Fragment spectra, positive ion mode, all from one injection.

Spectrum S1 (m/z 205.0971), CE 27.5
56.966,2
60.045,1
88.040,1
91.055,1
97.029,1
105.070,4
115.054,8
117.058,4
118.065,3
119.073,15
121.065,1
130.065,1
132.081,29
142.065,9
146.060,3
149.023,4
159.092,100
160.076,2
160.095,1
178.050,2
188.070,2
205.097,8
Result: Ion C11H13N2O2+, likely [M+H]+ of C11H12N2O2; structure open. (p = 0.99).
Peak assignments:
- 205.097 C11H13N2O2+ precursor
- 159.092 C10H11N2+ (loss of CH2O2)
- 142.065 C10H8N+ (loss of CH5NO2)
- 132.081 C9H10N+ (loss of C2H3NO2)
- 119.073 C8H9N+•
- 115.054 C9H7+ (loss of C2H6N2O2)
- 105.070 C8H9+ (loss of C3H4N2O2)
Candidates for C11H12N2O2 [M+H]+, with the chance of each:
- 2-amino-3-[4-(cyanomethyl)phenyl]propanoic acid, N#CCc1ccc(CC(N)C(=O)O)cc1 0.24
- 3-(7aH-indol-3-yl)-2-aminopropanoic acid, NC(CC1=C2C=CC=CC2N=C1)C(=O)O 0.07
- N#CCNC(Cc1ccccc1)C(=O)O (in silico) 0.03
- not listed 0.66

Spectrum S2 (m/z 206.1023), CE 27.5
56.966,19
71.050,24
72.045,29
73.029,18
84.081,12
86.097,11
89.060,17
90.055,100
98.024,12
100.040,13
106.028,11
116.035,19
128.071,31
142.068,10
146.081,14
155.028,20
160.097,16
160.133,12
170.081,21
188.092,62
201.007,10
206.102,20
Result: Ion C8H16NO5+, likely [M+H]+ of C8H15NO5; structure open. Likely class: Carboxylic acids and derivatives. (p = 0.95).
Peak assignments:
- 206.102 C8H16NO5+ precursor
- 188.092 C8H14NO4+ (loss of H2O)
- 170.081 C8H12NO3+ (loss of 2 H2O)
- 160.097 C7H14NO3+ (loss of CH2O2)
- 146.081 C6H12NO3+ (loss of C2H4O2)
- 128.071 C6H10NO2+ (loss of C2H6O3)
- 116.035 C4H6NO3+ (loss of C4H10O2)
- 106.028 C6H4NO+ (loss of C2H12O4)
- 100.040 C4H6NO2+ (loss of C4H10O3)
- 98.024 C4H4NO2+ (loss of C4H12O3)
- 90.055 C3H8NO2+ (loss of C5H8O3)
- 89.060 C4H9O2+ (loss of C4H7NO3)
- 86.097 C5H12N+ (loss of C3H4O5)
- 84.081 C5H10N+ (loss of C3H6O5)
- 73.029 C3H5O2+ (loss of C5H11NO3)
- 72.045 C3H6NO+ (loss of C5H10O4)
- 71.050 C4H7O+ (loss of C4H9NO4)
Candidates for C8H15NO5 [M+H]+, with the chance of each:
- 3-[(2,3-dihydroxy-3-methylbutanoyl)amino]propanoic acid, CC(C)(O)C(O)C(=O)NCCC(=O)O 0.12
- 3-[(2,4-dihydroxy-3-methylbutanoyl)amino]propanoic acid, CC(CO)C(O)C(=O)NCCC(=O)O 0.05
- not listed 0.83

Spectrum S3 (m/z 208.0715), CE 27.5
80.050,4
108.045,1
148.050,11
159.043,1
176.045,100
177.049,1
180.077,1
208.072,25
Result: Ion C9H10N3O3+, likely [M+H]+ of C9H9N3O3; structure open. Likely class: Benzimidazoles. (p = 0.98).
Peak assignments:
- 208.072 C9H10N3O3+ precursor
- 176.045 C8H6N3O2+ (loss of CH4O)
- 148.050 C7H6N3O+ (loss of C2H4O2)
Candidates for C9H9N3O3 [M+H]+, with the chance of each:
- methyl N-(6-hydroxy-1H-benzimidazol-2-yl)carbamate, COC(=O)Nc1nc2ccc(O)cc2[nH]1 0.48
- methyl N-(1-hydroxybenzimidazol-2-yl)carbamate, COC(=O)Nc1nc2ccccc2n1O 0.04
- methyl N-(2-oxo-1,3-dihydrobenzimidazol-5-yl)carbamate, COC(=O)Nc1ccc2[nH]c(=O)[nH]c2c1 0.03
- not listed 0.45

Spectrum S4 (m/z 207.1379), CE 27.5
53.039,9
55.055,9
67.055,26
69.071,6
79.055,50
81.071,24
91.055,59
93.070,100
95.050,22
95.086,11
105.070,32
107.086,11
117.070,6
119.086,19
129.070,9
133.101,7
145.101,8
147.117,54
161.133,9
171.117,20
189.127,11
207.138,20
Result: The ion is C13H19O2+. (p = 1.00).
Peak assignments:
- 207.138 C13H19O2+ precursor
- 189.127 C13H17O+ (loss of H2O)
- 171.117 C13H15+ (loss of 2 H2O)
- 161.133 C12H17+ (loss of CH2O2)
- 147.117 C11H15+ (loss of C2H4O2)
- 145.101 C11H13+ (loss of C2H6O2)
- 133.101 C10H13+ (loss of C3H6O2)
- 129.070 C10H9+ (loss of C3H10O2)
- 119.086 C9H11+ (loss of C4H8O2)
- 117.070 C9H9+ (loss of C4H10O2)
- 107.086 C8H11+ (loss of C5H8O2)
- 105.070 C8H9+ (loss of C5H10O2)
- 95.086 C7H11+ (loss of C6H8O2)
- 95.050 C6H7O+ (loss of C7H12O)
- 93.070 C7H9+ (loss of C6H10O2)
- 91.055 C7H7+ (loss of C6H12O2)
- 81.071 C6H9+ (loss of C7H10O2)
- 79.055 C6H7+ (loss of C7H12O2)
- 69.071 C5H9+ (loss of C8H10O2)
- 67.055 C5H7+ (loss of C8H12O2)
- 55.055 C4H7+ (loss of C9H12O2)
- 53.039 C4H5+ (loss of C9H14O2)

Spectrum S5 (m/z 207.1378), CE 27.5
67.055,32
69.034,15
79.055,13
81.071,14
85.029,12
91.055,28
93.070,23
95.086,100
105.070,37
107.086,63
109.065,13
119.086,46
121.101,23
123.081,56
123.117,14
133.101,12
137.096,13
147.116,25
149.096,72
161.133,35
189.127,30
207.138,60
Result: The ion is C13H19O2+. (p = 1.00).
Peak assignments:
- 207.138 C13H19O2+ precursor
- 189.127 C13H17O+ (loss of H2O)
- 161.133 C12H17+ (loss of CH2O2)
- 149.096 C10H13O+ (loss of C3H6O)
- 147.116 C11H15+ (loss of C2H4O2)
- 137.096 C9H13O+ (loss of C4H6O)
- 133.101 C10H13+ (loss of C3H6O2)
- 123.117 C9H15+ (loss of C4H4O2)
- 123.081 C8H11O+ (loss of C5H8O)
- 121.101 C9H13+ (loss of C4H6O2)
- 119.086 C9H11+ (loss of C4H8O2)
- 109.065 C7H9O+ (loss of C6H10O)
- 107.086 C8H11+ (loss of C5H8O2)
- 105.070 C8H9+ (loss of C5H10O2)
- 95.086 C7H11+ (loss of C6H8O2)
- 93.070 C7H9+ (loss of C6H10O2)
- 91.055 C7H7+ (loss of C6H12O2)
- 85.029 C4H5O2+ (loss of C9H14)
- 81.071 C6H9+ (loss of C7H10O2)
- 79.055 C6H7+ (loss of C7H12O2)
- 69.034 C4H5O+ (loss of C9H14O)
- 67.055 C5H7+ (loss of C8H12O2)
Candidates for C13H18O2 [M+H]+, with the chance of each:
- 4-Oxo-b-ionone, CC(=O)C=CC1=C(C)C(=O)CCC1(C)C 0.08
- 3,5,5-trimethyl-4-[(E)-3-oxobut-1-enyl]cyclohex-2-en-1-one, CC(=O)C=CC1C(C)=CC(=O)CC1(C)C 0.05
- not listed 0.87

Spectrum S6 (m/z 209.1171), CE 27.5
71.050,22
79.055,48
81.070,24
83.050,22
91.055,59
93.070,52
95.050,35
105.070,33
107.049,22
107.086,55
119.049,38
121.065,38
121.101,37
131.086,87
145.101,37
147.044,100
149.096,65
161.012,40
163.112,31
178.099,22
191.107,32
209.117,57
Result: The ion is C12H17O3+. (p = 1.00).
Peak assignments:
- 209.117 C12H17O3+ precursor
- 191.107 C12H15O2+ (loss of H2O)
- 178.099 C11H14O2+•
- 163.112 C11H15O+ (loss of CH2O2)
- 149.096 C10H13O+ (loss of C2H4O2)
- 147.044 C9H7O2+ (loss of C3H10O)
- 145.101 C11H13+ (loss of CH2O2 + H2O)
- 131.086 C10H11+ (loss of C2H6O3)
- 121.101 C9H13+ (loss of C3H4O3)
- 121.065 C8H9O+ (loss of C4H8O2)
- 119.049 C8H7O+ (loss of C4H10O2)
- 107.086 C8H11+ (loss of C4H6O3)
- 107.049 C7H7O+ (loss of C5H10O2)
- 105.070 C8H9+ (loss of C4H8O3)
- 95.050 C6H7O+ (loss of C6H10O2)
- 93.070 C7H9+ (loss of C5H8O3)
- 91.055 C7H7+ (loss of C5H10O3)
- 83.050 C5H7O+ (loss of C7H10O2)
- 81.070 C6H9+ (loss of C6H8O3)
- 79.055 C6H7+ (loss of C6H10O3)
- 71.050 C4H7O+ (loss of C8H10O2)

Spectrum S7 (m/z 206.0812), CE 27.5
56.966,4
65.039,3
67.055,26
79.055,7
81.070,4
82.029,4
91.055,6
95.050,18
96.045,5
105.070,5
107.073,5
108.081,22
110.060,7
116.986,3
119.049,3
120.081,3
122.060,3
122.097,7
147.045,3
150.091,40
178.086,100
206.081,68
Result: The ion is C11H12NO3+. (p = 1.00).
Peak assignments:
- 206.081 C11H12NO3+ precursor
- 178.086 C10H12NO2+ (loss of CO)
- 150.091 C9H12NO+ (loss of C2O2)
- 122.097 C8H12N+ (loss of C3O3)
- 110.060 C6H8NO+ (loss of C5H4O2)
- 108.081 C7H10N+ (loss of C4H2O3)
- 105.070 C8H9+ (loss of C3H3NO3)
- 96.045 C5H6NO+ (loss of C6H6O2)
- 95.050 C6H7O+ (loss of C5H5NO2)
- 91.055 C7H7+ (loss of C4H5NO3)
- 82.029 C4H4NO+ (loss of C7H8O2)
- 81.070 C6H9+ (loss of C5H3NO3)
- 79.055 C6H7+ (loss of C5H5NO3)
- 67.055 C5H7+ (loss of C6H5NO3)

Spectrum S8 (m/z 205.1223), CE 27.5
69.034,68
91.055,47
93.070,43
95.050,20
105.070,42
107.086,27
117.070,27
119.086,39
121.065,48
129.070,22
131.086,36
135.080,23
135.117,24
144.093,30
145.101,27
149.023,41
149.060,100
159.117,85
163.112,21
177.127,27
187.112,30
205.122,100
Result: The ion is C13H17O2+. (p = 1.00).
Peak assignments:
- 205.122 C13H17O2+ precursor
- 187.112 C13H15O+ (loss of H2O)
- 177.127 C12H17O+ (loss of CO)
- 163.112 C11H15O+ (loss of C2H2O)
- 159.117 C12H15+ (loss of CH2O2)
- 149.060 C9H9O2+ (loss of C4H8)
- 145.101 C11H13+ (loss of C2H4O2)
- 144.093 C11H12+•
- 135.117 C10H15+ (loss of C3H2O2)
- 135.080 C9H11O+ (loss of C4H6O)
- 131.086 C10H11+ (loss of C3H6O2)
- 129.070 C10H9+ (loss of C3H8O2)
- 121.065 C8H9O+ (loss of C5H8O)
- 119.086 C9H11+ (loss of C4H6O2)
- 117.070 C9H9+ (loss of C4H8O2)
- 107.086 C8H11+ (loss of C5H6O2)
- 105.070 C8H9+ (loss of C5H8O2)
- 95.050 C6H7O+ (loss of C7H10O)
- 93.070 C7H9+ (loss of C6H8O2)
- 91.055 C7H7+ (loss of C6H10O2)
- 69.034 C4H5O+ (loss of C9H12O)

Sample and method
Study organism: Vachellia farnesiana
Mass spectrometer: Q Exactive
Title: Reference metabolome of Vachellia farnesiana, several tissues, redundant spectra removed
